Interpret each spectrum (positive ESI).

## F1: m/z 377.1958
67.0551 = 161 "C5H7+"
69.0343 = 176 "C4H5O+"
91.0548 = 226 "C7H7+"
93.0704 = 188 "C7H9+"
95.0861 = 455 "C7H11+"
105.0703 = 288 "C8H9+"
107.0859 = 211 "C8H11+"
133.1013 = 284 "C10H13+"
149.0600 = 175 "C9H9O2+"
191.0706 = 160 "C11H11O3+"
205.0859 = 151 "C12H13O3+"
209.0808 = 590 "C11H13O4+"
221.0808 = 331 "C12H13O4+"
271.1331 = 152 "C17H19O3+"
289.1430 = 186 "C17H21O4+"
323.1638 = 332 "C21H23O3+"
341.1748 = 832 "C21H25O4+"
359.1852 = 999 "C21H27O5+"
ID: Ion C21H29O6+, likely [M+H]+ of C21H28O6; structure open. (p = 0.81). CE 27.5.

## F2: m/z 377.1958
81.0706 = 282 "C6H9+"
91.0548 = 224 "C7H7+"
93.0704 = 256 "C7H9+"
95.0861 = 269 "C7H11+"
105.0703 = 301 "C8H9+"
107.0859 = 999 "C8H11+"
109.1014 = 233 "C8H13+"
119.0858 = 293 "C9H11+"
121.1014 = 217 "C9H13+"
147.1168 = 231 "C11H15+"
151.1118 = 401 "C10H15O+"
185.1324 = 217 "C14H17+"
187.1479 = 263 "C14H19+"
209.0806 = 403 "C11H13O4+"
251.0911 = 383 "C13H15O5+"
323.1638 = 260 "C21H23O3+"
341.1747 = 888 "C21H25O4+"
359.1852 = 534 "C21H27O5+"
ID: Ion C21H29O6+, likely [M+H]+ of C21H28O6; structure open. (p = 0.84). CE 27.5.

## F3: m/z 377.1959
91.0548 = 145 "C7H7+"
93.0704 = 166 "C7H9+"
105.0703 = 177 "C8H9+"
107.0859 = 796 "C8H11+"
109.1016 = 131 "C8H13+"
133.1014 = 127 "C10H13+"
149.0600 = 150 "C9H9O2+"
151.1118 = 594 "C10H15O+"
173.0600 = 143 "C11H9O2+"
191.0704 = 306 "C11H11O3+"
209.0808 = 641 "C11H13O4+"
229.1219 = 131 "C15H17O2+"
251.0907 = 146
317.1742 = 209 "C19H25O4+"
323.1638 = 273 "C21H23O3+"
341.1747 = 999 "C21H25O4+"
359.1852 = 523 "C21H27O5+"
377.1914 = 132
ID: Ion C21H29O6+, likely [M+H]+ of C21H28O6; structure open. (p = 0.81). CE 27.5.

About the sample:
Source given for the study: Callistemon rigidus
MS platform: Q Exactive
Study: Reference metabolome of Callistemon rigidus, several tissues, redundant spectra removed
